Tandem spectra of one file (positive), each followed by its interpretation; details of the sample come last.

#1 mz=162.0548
dominant (>30%): 162.0550 [precursor]. intermediate (5-30%): 116.0495 [C8H6N+ (loss of CH2O2)], 134.0600 [C8H8NO+ (loss of CO)], 144.0444 [C9H6NO+ (loss of H2O)]. minor (<5%): 89.0386 [C7H5+ (loss of C2H3NO2)], 91.0543 [C7H7+ (loss of C2HNO2)], 105.0698, 106.0649 [C7H8N+ (loss of C2O2)], 119.0855, 121.0646, 133.1012, 139.9824.
-> The ion is C9H8NO2+. Retention time: 1.2 min.

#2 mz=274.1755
dominant (>30%): 72.0811 [C4H10N+], 84.0809 [C5H10N+ (loss of C7H14N2O4)], 86.0964 [C5H12N+ (loss of C7H12N2O4)], 157.1335 [C8H17N2O+ (loss of C4H7NO3)], 175.1190. intermediate (5-30%): 56.0499 [C3H6N+], 70.0654 [C4H8N+], 84.0444 [C4H6NO+ (loss of C8H18N2O3)], 87.0999, 110.0712 [C5H8N3+ (loss of C7H16O4)], 115.0866 [C5H11N2O+ (loss of C7H13NO3)], 116.0706 [C5H10NO2+ (loss of C7H14N2O2)], 121.0283 [C7H5O2+ (loss of C5H19N3O2)], 129.1019 [C6H13N2O+ (loss of C6H11NO3)], 130.0651 [C9H8N+ (loss of C3H16N2O4)], 130.0865 [C6H12NO2+ (loss of C6H12N2O2)], 144.1011 [C7H14NO2+ (loss of C5H10N2O2)], 147.1125 [C6H15N2O2+ (loss of C6H9NO2)], 153.0658, 158.0919 [C6H12N3O2+ (loss of C6H12O2)], 159.0277, 171.0758 [C7H11N2O3+ (loss of C5H13NO)], 185.1284 [C9H17N2O2+ (loss of C3H7NO2)], 186.1120 [C9H16NO3+ (loss of C3H8N2O)], 257.1617. minor (<5%): 60.0562, 128.0704 [C6H10NO2+ (loss of C6H14N2O2)], 130.0496 [C5H8NO3+ (loss of C7H16N2O)].
-> C12H24N3O4+; most likely C12H23N3O4 as [M+H]+. No structure assigned. Class: Polypeptides. Retention time: 0.5 min.
Structure candidates for C12H23N3O4 [M+H]+, most likely first: Ile-Ala-Ala, CCC(C)C(N)C(=O)NC(C)C(=O)NC(C)C(=O)O, p=0.15; Leu-Ala-Ala, CC(C)CC(N)C(=O)NC(C)C(=O)NC(C)C(=O)O, p=0.11; something else, p=0.74

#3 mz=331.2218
dominant (>30%): 84.0808 [C5H10N+], 130.0862 [C6H12NO2+], 331.2224 [precursor]. intermediate (5-30%): 70.0652 [C4H8N+], 86.0965 [C5H12N+], 129.1021 [C6H13N2O+], 268.1909 [C15H26NO3+ (loss of CH5NO2)]. minor (<5%): 56.0870, 65.0614, 72.0810, 147.1127 [C6H15N2O2+ (loss of C10H16O3)], 184.1330, 224.2761, 251.1411, 285.0541, 313.2118.
-> C16H31N2O5+; most likely C16H30N2O5 as [M+H]+. No structure assigned. Class: Carboxylic acids and derivatives. Retention time: 1.0 min.
Structure candidates for C16H30N2O5 [M+H]+, most likely first: NC(CCCCNC(=O)CCCCCCCCC(=O)O)C(=O)O (in silico), p=0.12; NCCCCC(NC(=O)CCCCCCCCC(=O)O)C(=O)O (in silico), p=0.07; something else, p=0.81

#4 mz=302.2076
dominant (>30%): 72.0810 [C4H10N+], 84.0808 [C5H10N+], 86.0965 [C5H12N+], 102.0913 [C5H12NO+], 185.1655 [C10H21N2O+ (loss of C4H7NO3)]. intermediate (5-30%): 70.0653 [C4H8N+], 81.0698 [C6H9+], 84.0444 [C4H6NO+], 87.0999, 110.0713 [C5H8N3+ (loss of C9H20O4)], 123.1167 [C9H15+ (loss of C5H13N3O4)], 127.0866 [C6H11N2O+ (loss of C8H17NO3)], 129.1021 [C6H13N2O+ (loss of C8H15NO3)], 130.0865 [C6H12NO2+ (loss of C8H16N2O2)], 144.0805 [C10H10N+ (loss of C4H18N2O4)], 147.1126 [C6H15N2O2+ (loss of C8H13NO2)], 159.0650 [C7H11O4+ (loss of C7H17N3)], 213.1598 [C11H21N2O2+ (loss of C3H7NO2)]. minor (<5%): 67.0453, 77.9439, 102.0546 [C4H8NO2+], 104.0981, 119.0009, 155.0811 [C7H11N2O2+ (loss of C7H17NO2)].
-> C14H28N3O4+; most likely C14H27N3O4 as [M+H]+. No structure assigned. Class: Polypeptides. Retention time: 0.6 min.
Structure candidates for C14H27N3O4 [M+H]+, most likely first: Ile-Val-Ala, CCC(C)C(N)C(=O)NC(C(=O)NC(C)C(=O)O)C(C)C, p=0.07; Leu-Val-Ala, CC(C)CC(N)C(=O)NC(C(=O)NC(C)C(=O)O)C(C)C, p=0.06; something else, p=0.87

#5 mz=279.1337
dominant (>30%): 116.0706 [C5H10NO2+ (piece *N1CCCC1C(=O)O)], 136.0757 [C8H10NO+ tyrosine immonium]. intermediate (5-30%): 70.0654 [C4H8N+ pyrrolinium (proline/pyrrolidine immonium)], 119.0491 [C8H7O+ (loss of C6H12N2O3)], 279.1339 [precursor]. minor (<5%): 72.0809 [C4H10N+], 84.0809 [C5H10N+ (loss of C9H9NO4)], 86.0963 [C5H12N+ (loss of C9H7NO4)], 91.0542 [C7H7+ benzyl/tropylium], 104.0530, 114.0549 [C5H8NO2+ (piece *N1CCCC1C(=O)O)], 121.0649 [C8H9O+ (loss of C6H10N2O3)], 137.0790, 147.0439 [C9H7O2+ (loss of C5H12N2O2)], 150.0578, 262.1067 [C14H16NO4+ (loss of NH3)].
-> Neutral formula C14H18N2O4 ([M+H]+); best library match tyrosyl-proline, SMILES NC(Cc1ccc(O)cc1)C(=O)N1CCCC1C(=O)O. Class: Organic acids and derivatives > Carboxylic acids and derivatives. Retention time: 0.5 min.

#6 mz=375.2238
dominant (>30%): 72.0810 [C4H10N+], 84.0807 [C5H10N+], 86.0965 [C5H12N+], 129.1023 [C6H13N2O+], 130.0864 [C6H12NO2+], 147.1131 [C6H15N2O2+]. intermediate (5-30%): 70.0653 [C4H8N+], 84.0446 [C4H6NO+], 102.0551 [C4H8NO2+], 110.0710 [C5H8N3+], 115.0499 [C4H7N2O2+], 143.1178 [C7H15N2O+], 200.1396 [C9H18N3O2+ (loss of C7H13NO4)], 201.1235 [C9H17N2O3+ (loss of C7H14N2O3)], 216.0987 [C8H14N3O4+ (loss of C8H17NO2)], 262.1413, 375.2264 [precursor]. minor (<5%): 87.0551 [C3H7N2O+], 116.0711 [C5H10NO2+], 117.1452, 148.0602 [C5H10NO4+].
-> C16H31N4O6+; most likely C16H30N4O6 as [M+H]+. No structure assigned. Retention time: 0.6 min.

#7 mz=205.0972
dominant (>30%): 120.0808, 146.0601 [C9H8NO+ (loss of C2H5NO)], 188.0704 [C11H10NO2+ (loss of NH3)]. intermediate (5-30%): 84.0808, 86.0965, 118.0649 [C8H8N+ (loss of C3H5NO2)], 132.0804 [C9H10N+ (loss of C2H3NO2)], 144.0808 [C10H10N+ (loss of CH3NO2)], 159.0916 [C10H11N2+ (loss of CH2O2)]. minor (<5%): 51.0150, 72.0813, 95.0473, 128.1437, 170.0594 [C11H8NO+ (loss of H2O + NH3)], 205.0986 [precursor].
-> Tentative: Tryptophan (C11H12N2O2, [M+H]+), NC(Cc1c[nH]c2ccccc12)C(=O)O, or a close isomer. Ambiguous: O=C(O)CNCc1c[nH]c2ccccc12 fits too. Compound class: Organoheterocyclic compounds / Indoles and derivatives. Retention time: 0.7 min.

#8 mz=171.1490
dominant (>30%): 72.0446 [C3H6NO+ (loss of C6H13N)], 89.0709 [C3H9N2O+ (loss of C6H10)], 171.1492 [precursor]. intermediate (5-30%): 55.0546 [C4H7+ (loss of C5H12N2O)], 72.0810 [C4H10N+ (loss of C5H9NO)], 83.0854 [C6H11+ (loss of C3H8N2O)], 86.0965 [C5H12N+ (loss of C4H7NO)], 148.9769. minor (<5%): 92.0493, 93.0572, 107.9506, 125.9613, 130.9665, 143.1182.
-> C9H19N2O+; most likely C9H18N2O as [M+H]+. No structure assigned. Retention time: 1.1 min.
Structure candidates for C9H18N2O [M+H]+, most likely first: 3-Cyclohexyl-1,1-dimethylurea, CN(C)C(=O)NC1CCCCC1, p=0.17; something else, p=0.83

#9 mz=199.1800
dominant (>30%): 72.0810 [C4H10N+ (loss of C7H13NO)], 74.0967 [C4H12N+ (loss of C7H11NO)], 86.0965 [C5H12N+ (loss of C6H11NO)], 100.0756 [C5H10NO+ (loss of C6H13N)], 199.1807 [precursor]. intermediate (5-30%): 72.0447 [C3H6NO+ (loss of C8H17N)], 83.0855 [C6H11+ (loss of C5H12N2O)]. minor (<5%): 50.9607, 56.9652, 69.8995, 171.1505.
-> C11H23N2O+; most likely C11H22N2O as [M+H]+. No structure assigned. Class: Organic carbonic acids and derivatives. Retention time: 1.4 min.
Structure candidates for C11H22N2O [M+H]+, most likely first: 3-cyclohexyl-1,1-diethylurea, CCN(CC)C(=O)NC1CCCCC1, p=0.41; something else, p=0.59

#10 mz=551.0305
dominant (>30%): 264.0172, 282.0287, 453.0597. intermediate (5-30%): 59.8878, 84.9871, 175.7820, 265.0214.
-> No annotation. Retention time: 1.3 min.

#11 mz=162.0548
dominant (>30%): 162.0547 [precursor]. intermediate (5-30%): 116.0493 [C8H6N+ (loss of CH2O2)], 134.0598 [C8H8NO+ (loss of CO)], 144.0442 [C9H6NO+ (loss of H2O)]. minor (<5%): 89.0385 [C7H5+ (loss of C2H3NO2)], 91.0541 [C7H7+ (loss of C2HNO2)], 106.0650 [C7H8N+ (loss of C2O2)].
-> C9H8NO2+; most likely C9H7NO2 as [M+H]+. No structure assigned. Class: Quinolines and derivatives. Retention time: 1.7 min.
Structure candidates for C9H7NO2 [M+H]+, most likely first: Quinoline-4,8-diol, Oc1ccnc2c(O)cccc12, p=0.06; quinoline-2,6-diol, Oc1ccc2nc(O)ccc2c1, p=0.05; 1,5-isoquinolinediol, O=c1[nH]ccc2c(O)cccc12, p=0.04; 4,6-Dihydroxyquinoline, O=c1cc[nH]c2ccc(O)cc12, p=0.04; something else, p=0.81

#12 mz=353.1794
dominant (>30%): 72.0809 [C4H10N+], 84.0809 [C5H10N+], 86.0965 [C5H12N+], 110.0712 [C5H8N3+], 136.0757 [C8H10NO+], 353.1806 [precursor]. intermediate (5-30%): 60.0449 [C2H6NO+], 70.0654 [C4H8N+], 74.0604 [C3H8NO+], 84.0447 [C4H6NO+], 100.0754 [C5H10NO+], 104.0533, 120.0807 [C8H10N+], 122.0706 [C6H8N3+], 123.0533 [C4H8N2NaO+], 129.1022 [C6H13N2O+], 130.0861 [C6H12NO2+], 147.0583, 147.1125 [C6H15N2O2+], 151.0481 [C5H8N2NaO2+], 156.0766 [C6H10N3O2+ (loss of C8H16NNaO3)], 162.0547 [C9H8NO2+ (loss of C5H18N3NaO3)], 169.0583 [C5H10N2NaO3+ (loss of C9H16N2O2)], 173.1289 [C8H17N2O2+ (loss of C6H9N2NaO3)], 224.0892 [C9H15NNaO4+ (loss of C5H11N3O)], 279.1343 [C14H19N2O4+ (loss of H7N2NaO)], 282.1416 [C11H21N3NaO4+ (loss of C3H5NO)], 331.9957.
-> C14H26N4NaO5+; most likely C14H26N4O5 as [M+Na]+. No structure assigned. This ion alone may not settle the call. Retention time: 0.5 min.

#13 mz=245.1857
dominant (>30%): 86.0965 [C5H12N+ (loss of C7H13NO3)]. intermediate (5-30%): 210.0443, 220.0284, 236.0235, 238.0383. minor (<5%): 56.9653, 69.0701, 70.0654, 84.0812, 132.1016, 160.8987, 199.1798, 206.0114, 221.0047, 245.1863 [precursor].
-> C12H25N2O3+; most likely C12H24N2O3 as [M+H]+. No structure assigned. Class: Carboxylic acids and derivatives. Retention time: 1.8 min.
Structure candidates for C12H24N2O3 [M+H]+, most likely first: Isoleucylisoleucine, CCC(C)C(N)C(=O)NC(C(=O)O)C(C)CC, p=0.08; H-Leu-Ile-OH, CCC(C)C(NC(=O)C(N)CC(C)C)C(=O)O, p=0.05; Leucylleucine, CC(C)CC(N)C(=O)NC(CC(C)C)C(=O)O, p=0.05; H-Ile-Leu-OH, CCC(C)C(N)C(=O)NC(CC(C)C)C(=O)O, p=0.04; something else, p=0.78

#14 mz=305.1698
dominant (>30%): 100.0756 [C5H10NO+], 146.0813 [C6H12NO3+ (loss of C7H13NO3)]. intermediate (5-30%): 70.0652 [C4H8N+], 74.0604 [C3H8NO+], 84.0809 [C5H10N+], 86.0965 [C5H12N+], 110.0712, 116.0708 [C5H10NO2+ (loss of C8H15NO4)], 132.1017 [C6H14NO2+ (loss of C7H11NO4)], 145.0969 [C6H13N2O2+ (loss of C7H12O4)], 259.1651 [C12H23N2O4+ (loss of CH2O2)], 287.1579, 305.1708 [precursor]. minor (<5%): 69.0621, 85.0284, 139.0521, 143.0737, 158.1178 [C8H16NO2+ (loss of C5H9NO4)], 166.9062.
-> C13H25N2O6+; most likely C13H24N2O6 as [M+H]+. No structure assigned. Class: Carboxylic acids and derivatives. Retention time: 0.8 min.
Structure candidates for C13H24N2O6 [M+H]+, most likely first: CCC(C)C(NC(=O)C(NC(C)C(=O)O)C(C)O)C(=O)O (in silico), p=0.05; CCC(C)C(NC(=O)C(C)NC(C(=O)O)C(C)O)C(=O)O (in silico), p=0.05; something else, p=0.90

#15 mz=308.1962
dominant (>30%): 308.1960 [precursor]. intermediate (5-30%): 72.0809 [C4H10N+], 84.0809 [C5H10N+], 86.0964 [C5H12N+], 129.1021 [C6H13N2O+ (loss of C10H13NO2)], 130.0863 [C6H12NO2+ (loss of C10H14N2O)], 137.1074 [C8H13N2+ (loss of C8H13NO3)], 221.1646 [C13H21N2O+ (loss of C3H5NO2)], 264.2068 [C15H26N3O+ (loss of CO2)], 266.1862 [C14H24N3O2+ (loss of C2H2O)]. minor (<5%): 56.0499, 69.0701 [C5H9+], 70.0653 [C4H8N+], 84.0443 [C4H6NO+], 95.0603 [C5H7N2+], 104.0530, 110.0709 [C5H8N3+ (loss of C11H18O3)], 138.0525, 147.1125 [C6H15N2O2+ (loss of C10H11NO)], 211.1056, 220.1801 [C13H22N3+ (loss of C3H4O3)], 262.1901, 290.1860 [C16H24N3O2+ (loss of H2O)], 305.1783.
-> The ion is C16H26N3O3+. Retention time: 0.5 min.

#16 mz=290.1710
dominant (>30%): 70.0653 [C4H8N+], 72.0809 [C4H10N+], 84.0809 [C5H10N+], 86.0964 [C5H12N+], 130.0861 [C6H12NO2+ (loss of C6H12N2O3)], 159.0278, 173.1285 [C8H17N2O2+ (loss of C4H7NO3)]. intermediate (5-30%): 67.9769, 72.9382, 74.0601 [C3H8NO+], 82.0263, 84.0444 [C4H6NO+], 85.0282 [C4H5O2+], 104.0524, 110.0712 [C5H8N3+ (loss of C7H16O5)], 111.9735, 116.0709 [C5H10NO2+ (loss of C7H14N2O3)], 126.0550 [C6H8NO2+ (loss of C6H16N2O3)], 128.0707 [C6H10NO2+ (loss of C6H14N2O3)], 129.1022 [C6H13N2O+ (loss of C6H11NO4)], 143.1183 [C7H15N2O+ (loss of C5H9NO4)], 147.1133 [C6H15N2O2+ (loss of C6H9NO3)], 175.1198, 177.0861 [C6H13N2O4+ (loss of C6H11NO)], 187.1442 [C9H19N2O2+ (loss of C3H5NO3)], 201.1233 [C9H17N2O3+ (loss of C3H7NO2)], 253.3177.
-> C12H24N3O5+; most likely C12H23N3O5 as [M+H]+. No structure assigned. Retention time: 0.5 min.
Structure candidates for C12H23N3O5 [M+H]+, most likely first: Leu-Ser-Ala, CC(C)CC(N)C(=O)NC(CO)C(=O)NC(C)C(=O)O, p=0.16; Ile-Ser-Ala, CCC(C)C(N)C(=O)NC(CO)C(=O)NC(C)C(=O)O, p=0.05; something else, p=0.79

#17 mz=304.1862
dominant (>30%): 84.0810 [C5H10N+], 86.0965 [C5H12N+], 110.0712 [C5H8N3+ (loss of C8H18O5)], 187.1440 [C9H19N2O2+ (loss of C4H7NO3)]. intermediate (5-30%): 70.0655 [C4H8N+], 72.0811 [C4H10N+], 74.0601 [C3H8NO+], 84.0445 [C4H6NO+], 111.0750, 129.1020 [C6H13N2O+ (loss of C7H13NO4)], 130.0861 [C6H12NO2+ (loss of C7H14N2O3)], 142.1225 [C8H16NO+ (loss of C5H10N2O4)], 143.1177 [C7H15N2O+ (loss of C6H11NO4)], 147.1127 [C6H15N2O2+ (loss of C7H11NO3)], 156.0773 [C6H10N3O2+ (loss of C7H16O3)], 157.1334 [C8H17N2O+ (loss of C5H9NO4)], 173.0923 [C7H13N2O3+ (loss of C6H13NO2)], 191.1018 [C7H15N2O4+ (loss of C6H11NO)], 215.1398 [C10H19N2O3+ (loss of C3H7NO2)]. minor (<5%): 83.0604 [C4H7N2+], 101.0709 [C4H9N2O+], 104.0522, 116.0703 [C5H10NO2+ (loss of C8H16N2O3)], 120.0808 [C8H10N+ (loss of C5H16N2O5)], 127.0864, 175.1190, 285.1350, 286.1776.
-> C13H26N3O5+; most likely C13H25N3O5 as [M+H]+. No structure assigned. Class: Polypeptides. Retention time: 0.5 min.

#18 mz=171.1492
dominant (>30%): 72.0446 [C3H6NO+ (loss of C6H13N)], 72.0810 [C4H10N+ (loss of C5H9NO)], 86.0965 [C5H12N+ (loss of C4H7NO)], 89.0709 [C3H9N2O+ (loss of C6H10)], 171.1492 [precursor]. intermediate (5-30%): 55.0547 [C4H7+ (loss of C5H12N2O)], 83.0857 [C6H11+ (loss of C3H8N2O)], 125.9607, 130.9662, 143.1178 [C7H15N2O+ (loss of C2H4)], 148.9771. minor (<5%): 69.0700, 75.0553 [C2H7N2O+ (loss of C7H12)], 84.0807, 89.9398, 92.0494 [C6H6N+ (loss of C3H13NO)], 93.0575, 98.0597, 100.0755, 110.0596, 124.0755, 126.0550, 152.0700.
-> C9H19N2O+; most likely C9H18N2O as [M+H]+. No structure assigned. Retention time: 0.6 min.
Structure candidates for C9H18N2O [M+H]+, most likely first: 3-Cyclohexyl-1,1-dimethylurea, CN(C)C(=O)NC1CCCCC1, p=0.17; something else, p=0.83

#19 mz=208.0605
dominant (>30%): 162.0550 [C9H8NO2+ (loss of CH2O2)]. intermediate (5-30%): 60.0812, 84.0811, 103.0542 [C8H7+ (loss of C2H3NO4)], 107.0491 [C7H7O+ (loss of C3H3NO3)], 131.0491 [C9H7O+ (loss of CH3NO3)], 149.0597 [C9H9O2+ (loss of CHNO2)], 202.9404, 203.9382. minor (<5%): 86.0968, 95.0930, 104.0524, 108.0530, 114.0165, 120.0804, 147.0800, 184.9290, 185.9283, 190.0503 [C10H8NO3+ (loss of H2O)].
-> Best ion formula, uncertain: C10H10NO4+. Retention time: 0.6 min.

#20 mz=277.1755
dominant (>30%): 100.0756 [C5H10NO+ (loss of C7H15NO4)], 118.0862 [C5H12NO2+ (loss of C7H13NO3)]. intermediate (5-30%): 82.0652 [C5H8N+ (loss of C7H17NO5)], 259.1649 [C12H23N2O4+ (loss of H2O)], 277.1758 [precursor]. minor (<5%): 70.0654, 72.0811 [C4H10N+], 84.0809, 86.0964 [C5H12N+ (loss of C7H13NO5)], 88.0757 [C4H10NO+ (loss of C8H15NO4)], 128.0705, 129.1021, 136.0757.
-> C12H25N2O5+; most likely C12H24N2O5 as [M+H]+. No structure assigned. Class: Carboxylic acids and derivatives. Retention time: 0.6 min.

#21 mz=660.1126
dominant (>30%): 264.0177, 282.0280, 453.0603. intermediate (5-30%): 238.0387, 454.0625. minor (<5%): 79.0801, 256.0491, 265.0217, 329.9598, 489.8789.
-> Unassigned. Retention time: 1.3 min.

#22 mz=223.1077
dominant (>30%): 120.0809 [C8H10N+ (loss of C3H5NO3)], 166.0867 [C9H12NO2+ (loss of C2H3NO)]. intermediate (5-30%): 177.1024 [C10H13N2O+ (loss of CH2O2)]. minor (<5%): 58.0656, 70.0654, 84.0805, 91.0543, 119.0493, 130.8778, 163.0384, 205.8361.
-> [M+H]+ of C11H14N2O3: Glycyl-phenylalanine, NCC(=O)NC(Cc1ccccc1)C(=O)O, or an isomer much like it. Class: Carboxylic acids and derivatives. Retention time: 0.7 min.
Structure candidates for C11H14N2O3 [M+H]+, most likely first: Glycyl-phenylalanine, NCC(=O)NC(Cc1ccccc1)C(=O)O, p=0.92; something else, p=0.08

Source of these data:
Organism: Mus musculus
Mass spectrometer: Q Exactive
Study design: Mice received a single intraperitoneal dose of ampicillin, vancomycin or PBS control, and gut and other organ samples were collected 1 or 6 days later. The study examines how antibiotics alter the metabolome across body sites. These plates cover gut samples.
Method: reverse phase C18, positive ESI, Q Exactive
Extract: methanol-water (1:1)
Dataset: ABX 3D Mouse Plates 1-16
Keywords: 3DMouse
